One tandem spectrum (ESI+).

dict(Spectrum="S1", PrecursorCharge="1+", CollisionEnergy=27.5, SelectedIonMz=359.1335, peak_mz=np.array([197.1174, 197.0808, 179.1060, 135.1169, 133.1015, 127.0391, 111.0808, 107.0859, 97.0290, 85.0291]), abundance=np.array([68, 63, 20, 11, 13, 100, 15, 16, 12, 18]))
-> Losses: C6H10O5 (an anhydrohexose) to 197.0808. C16H22O9, [M+H]+: sweroside or an isomer (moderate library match). C=CC1C(OC2OC(CO)C(O)C(O)C2O)OC=C2C(=O)OCCC21.

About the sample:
Species named by the depositors: Hydrangea macrophylla
Mass spectrometer: Q Exactive
Data set: Reference metabolome of Hydrangea macrophylla, several tissues, redundant spectra removed
